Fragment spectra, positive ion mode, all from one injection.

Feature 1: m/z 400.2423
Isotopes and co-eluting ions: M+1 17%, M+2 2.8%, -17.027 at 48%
Mz 145.086 Int 7 <C7H13O3+>
Mz 193.133 Int 100 <C11H17N2O+>
Mz 295.165 Int 6 <C15H23N2O4+>
Mz 313.175 Int 10 <C15H25N2O5+ (loss of C4H9NO)>
Mz 365.205 Int 6 <C19H29N2O5+ (loss of H2O + NH3)>
Which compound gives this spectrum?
Formula C19H33N3O6 ([M+H]+), rings plus double bonds: 5. No structure assigned. tR 0.7 min. Collision energy 35.

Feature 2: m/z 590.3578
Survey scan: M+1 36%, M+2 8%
Mz 86.060 Int 20 <C4H8NO+>
Mz 104.071 Int 100 <C4H10NO2+>
Mz 319.108 Int 7 <C17H20O4P+>
Mz 375.171 Int 16 <C21H28O4P+>
Which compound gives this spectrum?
Level 4: C33H53NO6P+. tR 1.4 min. Collision energy 35.

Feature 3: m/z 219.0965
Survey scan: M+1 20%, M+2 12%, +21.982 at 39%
Mz 84.045 Int 41 <C4H6NO+>
Mz 90.055 Int 10 <C3H8NO2+>
Mz 130.050 Int 100 <C5H8NO3+ (loss of C3H7NO2)>
Mz 184.060 Int 29 <C8H10NO4+ (loss of H2O + NH3)>
Which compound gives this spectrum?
Likely formula C8H14N2O5 ([M+H]+, ion C8H15N2O5+). Class: Carboxylic acids and derivatives. tR 4.5 min. Collision energy 35.
Candidates for C8H14N2O5 [M+H]+, with the chance of each: 0.49 N-lactoylglutamine, CC(O)C(=O)NC(CCC(N)=O)C(=O)O; 0.51 not listed

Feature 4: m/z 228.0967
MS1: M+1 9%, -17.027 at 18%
Mz 110.071 Int 21 <C5H8N3+>
Mz 112.051 Int 100 <C4H6N3O+>
Mz 156.076 Int 17 <C6H10N3O2+ (loss of C3H4O2)>
Mz 182.092 Int 13 <C8H12N3O2+ (loss of CH2O2)>
Best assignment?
Likely formula C9H13N3O4 ([M+H]+, ion C9H14N3O4+). tR 4.6 min. Collision energy 35.
Candidates for C9H13N3O4 [M+H]+, with the chance of each: 0.39 Deoxycytidine, N=c1ccn(C2CC(O)C(CO)O2)c(O)n1; 0.04 Nc1ccn(C2COC(CO)CO2)c(=O)n1; 0.57 not listed

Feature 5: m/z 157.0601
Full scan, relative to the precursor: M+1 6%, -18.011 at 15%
Mz 111.055 Int 100 <C5H7N2O+ (loss of CH2O2)>
Mz 157.060 Int 56 <C6H9N2O3+ precursor>
What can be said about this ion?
Likely formula C6H8N2O3 ([M+H]+, ion C6H9N2O3+). tR 5.2 min. Collision energy 35.
Candidates for C6H8N2O3 [M+H]+, with the chance of each: 0.35 O=C(O)C(O)Cc1c[nH]cn1; 0.04 2-(5-hydroxy-3-methylimidazol-4-yl)acetic acid, Cn1cnc(O)c1CC(=O)O; 0.04 2-hydroxy-2-(3-methylimidazol-4-yl)acetic acid, Cn1cncc1C(O)C(=O)O; 0.57 not listed

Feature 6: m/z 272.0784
Mz 75.045 Int 4 <C3H7O2+>
Mz 83.049 Int 7 <C5H7O+>
Mz 85.029 Int 6 <C4H5O2+>
Mz 108.012 Int 9 <C2H6NO2S+>
Mz 126.022 Int 100 <C2H8NO3S+>
Mz 136.006 Int 7 <C3H6NO3S+>
Mz 138.021 Int 27 <C3H8NO3S+>
Mz 168.032 Int 30 <C4H10NO4S+>
Mz 180.032 Int 11 <C5H10NO4S+ (loss of C3H8O3)>
Mz 194.048 Int 10 <C6H12NO4S+ (loss of C2H6O3)>
Mz 218.048 Int 18 <C8H12NO4S+ (loss of 3 H2O)>
Mz 236.058 Int 15 <C8H14NO5S+ (loss of 2 H2O)>
Mz 254.069 Int 7 <C8H16NO6S+ (loss of H2O)>
What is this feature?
Likely formula C8H17NO7S ([M+H]+, ion C8H18NO7S+). tR 6.0 min. Collision energy 35.
Candidates for C8H17NO7S [M+H]+, with the chance of each: 0.15 CC1OC(NCCS(=O)(=O)O)C(O)C(O)C1O (in silico); 0.85 not listed

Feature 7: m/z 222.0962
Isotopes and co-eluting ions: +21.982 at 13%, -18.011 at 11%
Mz 86.060 Int 100 <C4H8NO+>
Mz 87.044 Int 11 <C4H7O2+>
Mz 98.060 Int 6 <C5H8NO+>
Mz 118.050 Int 8 <C4H8NO3+>
Mz 140.070 Int 6 <C7H10NO2+ (loss of CH6O4)>
Mz 144.065 Int 9 <C6H10NO3+ (loss of C2H6O3)>
Mz 168.065 Int 12 <C8H10NO3+ (loss of 3 H2O)>
Mz 186.076 Int 40 <C8H12NO4+ (loss of 2 H2O)>
Mz 204.086 Int 26 <C8H14NO5+ (loss of H2O)>
Which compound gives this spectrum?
Likely formula C8H15NO6 ([M+H]+, ion C8H16NO6+). tR 6.2 min. Collision energy 35.
Candidates for C8H15NO6 [M+H]+, with the chance of each: 0.46 4-[[(2R,3R)-2,3,4-trihydroxybutanoyl]amino]butanoic acid, O=C(O)CCCNC(=O)C(O)C(O)CO; 0.05 2,3,4,5-tetrahydroxy-N-(3-oxopropyl)pentanamide, O=CCCNC(=O)C(O)C(O)C(O)CO; 0.49 not listed

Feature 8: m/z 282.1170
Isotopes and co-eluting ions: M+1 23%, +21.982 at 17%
Mz 69.034 Int 4 <C4H5O+>
Mz 74.060 Int 32 <C3H8NO+>
Mz 85.029 Int 21 <C4H5O2+>
Mz 97.029 Int 12 <C5H5O2+>
Mz 98.060 Int 23 <C5H8NO+>
Mz 102.055 Int 39 <C4H8NO2+>
Mz 103.039 Int 5 <C4H7O3+>
Mz 109.029 Int 4 <C6H5O2+>
Mz 116.071 Int 24 <C5H10NO2+>
Mz 120.065 Int 100 <C4H10NO3+>
Mz 127.039 Int 8 <C6H7O3+>
Mz 132.065 Int 6 <C5H10NO3+>
Mz 138.054 Int 5 <C7H8NO2+>
Mz 144.065 Int 34 <C6H10NO3+>
Mz 156.065 Int 9 <C7H10NO3+>
Mz 162.076 Int 32 <C6H12NO4+>
Mz 186.075 Int 11 <C8H12NO4+ (loss of C2H8O4)>
Mz 198.076 Int 12 <C9H12NO4+ (loss of CH8O4)>
Mz 200.091 Int 9 <C9H14NO4+ (loss of CH6O4)>
Mz 202.070 Int 10 <C8H12NO5+ (loss of C2H8O3)>
Mz 246.097 Int 19 <C10H16NO6+ (loss of 2 H2O)>
What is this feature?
Likely formula C10H19NO8 ([M+H]+, ion C10H20NO8+). tR 6.7 min. Collision energy 35.
Candidates for C10H19NO8 [M+H]+, with the chance of each: 0.17 CC(O)C(NC1OC(CO)C(O)C(O)C1O)C(=O)O; 0.10 O-(alpha-mannosyl)-threonine, CC(OC1OC(CO)C(O)C(O)C1O)C(N)C(=O)O; 0.05 CC(O)C(NC1(CO)OC(CO)C(O)C1O)C(=O)O; 0.68 not listed

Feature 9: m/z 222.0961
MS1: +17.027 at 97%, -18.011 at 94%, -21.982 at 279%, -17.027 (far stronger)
Mz 52.060 Int 20
Mz 86.061 Int 49 <C4H8NO+>
Mz 110.078 Int 26
Mz 125.015 Int 28
Mz 126.055 Int 36 <C6H8NO2+ (loss of C2H8O4)>
Mz 138.056 Int 100 <C7H8NO2+ (loss of CH8O4)>
Mz 144.066 Int 65 <C6H10NO3+ (loss of C2H6O3)>
Which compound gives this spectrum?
Composition C8H16NO6+; not identified further. tR 6.8 min. Collision energy 35.
Candidates for C8H15NO6 [M+H]+, with the chance of each: 0.11 N-acetylglucosamine, CC(=O)NC1C(O)OC(CO)C(O)C1O; 0.09 N-Acetyl-D-Mannosamine, CC(=O)NC(C=O)C(O)C(O)C(O)CO; 0.04 CC(=O)OC1C(CO)OC(O)C(N)C1O; 0.76 not listed

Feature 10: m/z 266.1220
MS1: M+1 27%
Mz 69.034 Int 7 <C4H5O+>
Mz 85.029 Int 34 <C4H5O2+>
Mz 86.060 Int 35 <C4H8NO+>
Mz 87.044 Int 62 <C4H7O2+>
Mz 97.029 Int 22 <C5H5O2+>
Mz 98.060 Int 36 <C5H8NO+>
Mz 103.039 Int 9 <C4H7O3+>
Mz 104.071 Int 100 <C4H10NO2+>
Mz 109.028 Int 7 <C6H5O2+>
Mz 116.070 Int 13 <C5H10NO2+>
Mz 127.039 Int 14 <C6H7O3+>
Mz 128.070 Int 49 <C6H10NO2+>
Mz 144.065 Int 6 <C6H10NO3+>
Mz 146.081 Int 54 <C6H12NO3+>
Mz 164.070 Int 9 <C9H10NO2+>
Mz 170.081 Int 7 <C8H12NO3+ (loss of C2H8O4)>
Mz 182.081 Int 39 <C9H12NO3+ (loss of CH8O4)>
Mz 194.081 Int 19 <C10H12NO3+ (loss of H8O4)>
Mz 212.091 Int 14 <C10H14NO4+ (loss of 3 H2O)>
Mz 230.102 Int 59 <C10H16NO5+ (loss of 2 H2O)>
Mz 248.112 Int 50 <C10H18NO6+ (loss of H2O)>
Mz 266.123 Int 11 <C10H20NO7+ precursor>
What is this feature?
Likely formula C10H19NO7 ([M+H]+, ion C10H20NO7+). tR 6.9 min. Collision energy 35.
Candidates for C10H19NO7 [M+H]+, with the chance of each: 0.30 1-[(3-carboxypropyl)amino]-1-deoxy-fructofuranose, O=C(O)CCCNCC1(O)OC(CO)C(O)C1O; 0.09 O=C(O)CCCNCC1(O)OCC(O)C(O)C1O; 0.06 O=C(O)CCCNC1C(O)OC(CO)C(O)C1O; 0.04 O=C(O)CCCNCC(=O)C(O)C(O)C(O)CO; 0.03 O=C(O)CCCNCC1OC(O)(CO)C(O)C1O; 0.48 not listed

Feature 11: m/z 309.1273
Mz 81.034 Int 6 <C5H5O+>
Mz 84.045 Int 21 <C4H6NO+>
Mz 85.029 Int 13 <C4H5O2+>
Mz 97.029 Int 15 <C5H5O2+>
Mz 126.054 Int 26 <C6H8NO2+>
Mz 128.070 Int 4 <C6H10NO2+>
Mz 130.049 Int 100 <C5H8NO3+>
Mz 147.076 Int 51 <C5H11N2O3+>
Mz 172.060 Int 29 <C7H10NO4+>
Mz 189.087 Int 7 <C7H13N2O4+>
Mz 192.066 Int 6 <C10H10NO3+>
Mz 208.060 Int 22 <C10H10NO4+>
Mz 225.087 Int 5 <C10H13N2O4+ (loss of CH8O4)>
Mz 234.056 Int 4
Mz 277.174 Int 4
Which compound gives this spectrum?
Likely formula C11H20N2O8 ([M+H]+, ion C11H21N2O8+). Class: Carboxylic acids and derivatives. tR 7.4 min. Collision energy 35.
Candidates for C11H20N2O8 [M+H]+, with the chance of each: 0.12 NC(=O)CCC(NCC1(O)OCC(O)C(O)C1O)C(=O)O; 0.10 NC(=O)CCC(NCC(=O)C(O)C(O)C(O)CO)C(=O)O; 0.09 NC(=O)CCC(NC(C=O)C(O)C(O)C(O)CO)C(=O)O (in silico); 0.05 NC(=O)CCC(NC1OC(CO)C(O)C(O)C1O)C(=O)O; 0.64 not listed

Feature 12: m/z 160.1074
Mz 98.060 Int 100 <C5H8NO+ (loss of CH6N2O)>
Mz 103.039 Int 12
Mz 116.071 Int 41 <C5H10NO2+ (loss of CH4N2)>
Mz 144.065 Int 38
Which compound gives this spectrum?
Composition C6H14N3O2+; not identified further. tR 7.8 min. Collision energy 35.
Candidates, with the chance of each: 0.11 piracetam, NC(=O)CN1CCCC1=O as [M+NH4]+; 0.04 2,6-diamino-6-iminohexanoic acid, N=C(N)CCCC(N)C(=O)O as [M+H]+; 0.85 not listed

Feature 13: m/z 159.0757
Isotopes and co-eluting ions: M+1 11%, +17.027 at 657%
Mz 70.066 Int 91 <C4H8N+ (loss of C2H3NO3)>
Mz 72.045 Int 5 <C3H6NO+ (loss of C3H5NO2)>
Mz 88.040 Int 7 <C3H6NO2+ (loss of C3H5NO)>
Mz 89.043 Int 6
Mz 113.071 Int 100 <C5H9N2O+ (loss of CH2O2)>
Mz 114.055 Int 24 <C5H8NO2+ (loss of CH3NO)>
Mz 115.086 Int 8 <C5H11N2O+ (loss of CO2)>
Mz 159.076 Int 27 <C6H11N2O3+ precursor>
What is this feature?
Likely formula C6H10N2O3 ([M+H]+, ion C6H11N2O3+). Class: Carboxylic acids and derivatives. tR 8.1 min. Collision energy 35.
Candidates for C6H10N2O3 [M+H]+, with the chance of each: 0.09 NC(CCCN=C=O)C(=O)O (in silico); 0.07 2-oxo-1,3-diazepane-4-carboxylic acid, O=C1NCCCC(C(=O)O)N1; 0.84 not listed

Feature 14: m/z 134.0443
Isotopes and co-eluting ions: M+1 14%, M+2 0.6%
Mz 74.024 Int 100 <C2H4NO2+ (loss of C2H4O2)>
Mz 88.040 Int 90 <C3H6NO2+ (loss of CH2O2)>
Mz 116.034 Int 18 <C4H6NO3+ (loss of H2O)>
Mz 134.044 Int 14 <C4H8NO4+ precursor>
Annotation?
[M+H]+ of C4H7NO4: Aspartic acid, NC(CC(=O)O)C(=O)O. Class: Carboxylic acids and derivatives. tR 8.2 min. Collision energy 35.
Candidates for C4H7NO4 [M+H]+, with the chance of each: 0.97 Aspartic acid, NC(CC(=O)O)C(=O)O; 0.03 not listed

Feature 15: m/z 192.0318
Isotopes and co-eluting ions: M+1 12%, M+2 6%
Mz 86.990 Int 9 <C3H3OS+>
Mz 88.040 Int 24 <C3H6NO2+>
Mz 100.022 Int 25 <C4H6NS+ (loss of C2H4O4)>
Mz 105.001 Int 14 <C3H5O2S+ (loss of C3H5NO2)>
Mz 146.027 Int 100 <C5H8NO2S+ (loss of CH2O2)>
Mz 175.005 Int 5 <C6H7O4S+ (loss of NH3)>
Mz 192.032 Int 6 <C6H10NO4S+ precursor>
What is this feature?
Composition C6H10NO4S+; not identified further. Class: Carboxylic acids and derivatives. tR 9.3 min. Collision energy 35.

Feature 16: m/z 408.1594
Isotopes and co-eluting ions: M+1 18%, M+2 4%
Mz 84.045 Int 6 <C4H6NO+>
Mz 86.060 Int 23 <C4H8NO+>
Mz 88.040 Int 6 <C3H6NO2+>
Mz 102.055 Int 11 <C4H8NO2+>
Mz 104.071 Int 100 <C4H10NO2+>
Mz 130.050 Int 29 <C5H8NO3+>
Mz 148.060 Int 59 <C5H10NO4+>
Mz 158.044 Int 7 <C6H8NO4+>
What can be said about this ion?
Ion C15H26N3O10+; neutral C15H25N3O10, RDBE 5; structure open. tR 9.9 min. Collision energy 35.

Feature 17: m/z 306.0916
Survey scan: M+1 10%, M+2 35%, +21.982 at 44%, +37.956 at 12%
Mz 74.006 Int 18
Mz 76.040 Int 41 <C2H6NO2+>
Mz 84.045 Int 41 <C4H6NO+>
Mz 88.040 Int 74 <C3H6NO2+>
Mz 102.001 Int 13
Mz 102.055 Int 36 <C4H8NO2+>
Mz 130.050 Int 77 <C5H8NO3+>
Mz 131.045 Int 73 <C4H7N2O3+>
Mz 136.039 Int 13 <C7H6NO2+>
Mz 148.060 Int 100 <C5H10NO4+>
Mz 159.039 Int 19 <C5H7N2O4+>
Mz 164.034 Int 18 <C8H6NO3+>
Mz 167.027 Int 11
Mz 177.033 Int 24
Mz 182.044 Int 20 <C8H8NO4+>
Mz 185.038 Int 21
Mz 185.056 Int 65 <C7H9N2O4+>
Mz 197.054 Int 20
Mz 199.071 Int 12 <C8H11N2O4+>
Mz 203.065 Int 20
Mz 213.033 Int 18
Mz 228.050 Int 18 <C9H10NO6+ (loss of CH6N2O2)>
Annotation?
Likely formula C10H15N3O8 ([M+H]+, ion C10H16N3O8+). Class: Carboxylic acids and derivatives. tR 11.0 min. Collision energy 35.
Candidates for C10H15N3O8 [M+H]+, with the chance of each: 0.23 NC(=O)NC(CC(=O)O)C(=O)NC(CCC(=O)O)C(=O)O (in silico); 0.77 not listed

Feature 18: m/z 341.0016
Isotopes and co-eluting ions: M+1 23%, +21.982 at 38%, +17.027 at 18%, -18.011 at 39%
Mz 81.034 Int 6 <C5H5O+>
Mz 98.984 Int 25 <H4O4P+>
Mz 99.044 Int 4 <C5H7O2+>
Mz 109.028 Int 65 <C6H5O2+>
Mz 127.039 Int 100 <C6H7O3+>
Mz 207.005 Int 67
What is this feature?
Fosfructose, C6H14O12P2, [M+H]+, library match (level 2). SMILES O=P(O)(O)OCC1OC(O)(COP(=O)(O)O)C(O)C1O Isomers are not excluded. Compound class: Organic oxygen compounds / Organooxygen compounds. tR 11.1 min. Collision energy 35.

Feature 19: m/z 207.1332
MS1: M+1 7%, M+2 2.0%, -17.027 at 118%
Mz 72.081 Int 100 <C4H10N+>
Mz 73.065 Int 29 <C4H9O+>
Mz 89.108 Int 33 <C4H13N2+>
Mz 118.050 Int 5 <C4H8NO3+ (loss of C4H11NO)>
Mz 124.087 Int 6
Mz 124.923 Int 6
Mz 165.114 Int 6
Mz 171.113 Int 9 <C8H15N2O2+ (loss of 2 H2O)>
Mz 172.096 Int 13 <C8H14NO3+ (loss of H2O + NH3)>
Mz 190.106 Int 38 <C8H16NO4+ (loss of NH3)>
Identity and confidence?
Likely formula C8H18N2O4 ([M+H]+, ion C8H19N2O4+). tR 12.0 min. Collision energy 35.
Candidates for C8H18N2O4 [M+H]+, with the chance of each: 0.19 NCCCCNC(=O)C(O)C(O)CO (in silico); 0.81 not listed

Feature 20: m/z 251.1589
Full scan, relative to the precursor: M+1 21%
Mz 70.066 Int 23 <C4H8N+>
Mz 72.081 Int 100 <C4H10N+>
Mz 84.081 Int 7 <C5H10N+>
Mz 85.029 Int 5 <C4H5O2+>
Mz 89.108 Int 9 <C4H13N2+>
Mz 114.091 Int 33 <C6H12NO+>
Mz 131.118 Int 10 <C6H15N2O+>
Mz 144.102 Int 5 <C7H14NO2+>
Mz 198.112 Int 83 <C10H16NO3+ (loss of 2 H2O + NH3)>
Mz 205.102 Int 6
Mz 215.138 Int 29 <C10H19N2O3+ (loss of 2 H2O)>
Mz 216.122 Int 35 <C10H18NO4+ (loss of H2O + NH3)>
Mz 233.148 Int 5 <C10H21N2O4+ (loss of H2O)>
Mz 234.133 Int 33 <C10H20NO5+ (loss of NH3)>
Annotation?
Likely formula C10H22N2O5 ([M+H]+, ion C10H23N2O5+). tR 12.5 min. Collision energy 35.
Candidates for C10H22N2O5 [M+H]+, with the chance of each: 0.05 NCCCCNCC(=O)C(O)C(O)C(O)CO (in silico); 0.04 NCCCCNC1C(O)OC(CO)C(O)C1O (in silico); 0.04 NCCCCNCC1(O)OC(CO)C(O)C1O (in silico); 0.03 NCCCCNC(C=O)C(O)C(O)C(O)CO (in silico); 0.84 not listed

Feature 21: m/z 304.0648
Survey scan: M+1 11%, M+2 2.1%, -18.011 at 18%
Mz 84.045 Int 43 <C4H6NO+>
Mz 85.029 Int 13 <C4H5O2+>
Mz 102.055 Int 20 <C4H8NO2+>
Mz 111.117 Int 4
Mz 129.018 Int 6 <C5H5O4+>
Mz 130.050 Int 11 <C5H8NO3+>
Mz 138.019 Int 10 <C6H4NO3+>
Mz 152.034 Int 4 <C7H6NO3+>
Mz 156.029 Int 9 <C6H6NO4+>
Mz 166.049 Int 29 <C8H8NO3+>
Mz 174.039 Int 23 <C6H8NO5+>
Mz 176.034 Int 13 <C9H6NO3+>
Mz 180.029 Int 5 <C8H6NO4+>
Mz 184.060 Int 15 <C8H10NO4+>
Mz 194.044 Int 100 <C9H8NO4+>
Mz 212.055 Int 94 <C9H10NO5+ (loss of C2H4O4)>
Mz 222.040 Int 13 <C10H8NO5+ (loss of CH6O4)>
Mz 240.050 Int 6 <C10H10NO6+ (loss of CH2O2 + H2O)>
Identity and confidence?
Composition C11H14NO9+; not identified further. Class: Carboxylic acids and derivatives. tR 12.6 min. Collision energy 35.

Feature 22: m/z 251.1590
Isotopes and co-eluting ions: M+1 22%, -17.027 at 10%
Mz 70.066 Int 24 <C4H8N+>
Mz 72.081 Int 100 <C4H10N+>
Mz 84.081 Int 8 <C5H10N+>
Mz 85.029 Int 4 <C4H5O2+>
Mz 89.108 Int 8 <C4H13N2+>
Mz 114.091 Int 31 <C6H12NO+>
Mz 131.118 Int 10 <C6H15N2O+>
Mz 144.102 Int 4 <C7H14NO2+>
Mz 149.023 Int 5
Mz 187.093 Int 6
Mz 198.112 Int 92 <C10H16NO3+ (loss of 2 H2O + NH3)>
Mz 205.103 Int 21
Mz 215.138 Int 26 <C10H19N2O3+ (loss of 2 H2O)>
Mz 216.122 Int 41 <C10H18NO4+ (loss of H2O + NH3)>
Mz 233.151 Int 5
Mz 234.133 Int 29 <C10H20NO5+ (loss of NH3)>
Identity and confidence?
Likely formula C10H22N2O5 ([M+H]+, ion C10H23N2O5+). Class: Organooxygen compounds. tR 12.9 min. Collision energy 35.
Candidates for C10H22N2O5 [M+H]+, with the chance of each: 0.05 NCCCCNCC(=O)C(O)C(O)C(O)CO (in silico); 0.04 NCCCCNC1C(O)OC(CO)C(O)C1O (in silico); 0.04 NCCCCNCC1(O)OC(CO)C(O)C1O (in silico); 0.03 NCCCCNC(C=O)C(O)C(O)C(O)CO (in silico); 0.84 not listed

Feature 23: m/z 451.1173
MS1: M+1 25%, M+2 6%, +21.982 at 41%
Mz 54.067 Int 5
Mz 64.063 Int 6
Mz 84.045 Int 100 <C4H6NO+>
Mz 85.029 Int 10 <C4H5O2+>
Mz 102.055 Int 45 <C4H8NO2+>
Mz 130.050 Int 24 <C5H8NO3+>
Mz 148.060 Int 27 <C5H10NO4+>
Mz 156.029 Int 15 <C6H6NO4+>
Mz 174.039 Int 41 <C6H8NO5+>
Mz 194.045 Int 21 <C9H8NO4+>
Mz 203.824 Int 6
Mz 212.055 Int 41 <C9H10NO5+>
Mz 240.050 Int 11 <C10H10NO6+>
Mz 249.051 Int 23
Mz 258.063 Int 14 <C13H10N2O4+•>
Mz 276.071 Int 20 <C10H14NO8+>
Mz 305.078 Int 16
Mz 323.088 Int 8 <C14H15N2O7+>
Which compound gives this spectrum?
Likely formula C16H22N2O13 ([M+H]+, ion C16H23N2O13+). Class: Carboxylic acids and derivatives. tR 13.5 min. Collision energy 35.
Candidates for C16H22N2O13 [M+H]+, with the chance of each: 0.21 beta-citryl-Glu-Glu, O=C(O)CCC(NC(=O)C(CCC(=O)O)NC(=O)C(O)(CC(=O)O)CC(=O)O)C(=O)O; 0.05 O=C(O)CCC(NC(=O)C(CCC(=O)O)NC(=O)CC(O)(CC(=O)O)C(=O)O)C(=O)O (in silico); 0.74 not listed

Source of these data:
Source: Mus musculus
Instrument: Thermo Q Exactive Orbitrap
Material: fetal brain
Genotype: Akita diabetic dam
Health: diabetic pregnancy (hyperglycemic)
Treatment: 13C-glucose infusion of dam for 3 hours
Time: embryonic day 15
Run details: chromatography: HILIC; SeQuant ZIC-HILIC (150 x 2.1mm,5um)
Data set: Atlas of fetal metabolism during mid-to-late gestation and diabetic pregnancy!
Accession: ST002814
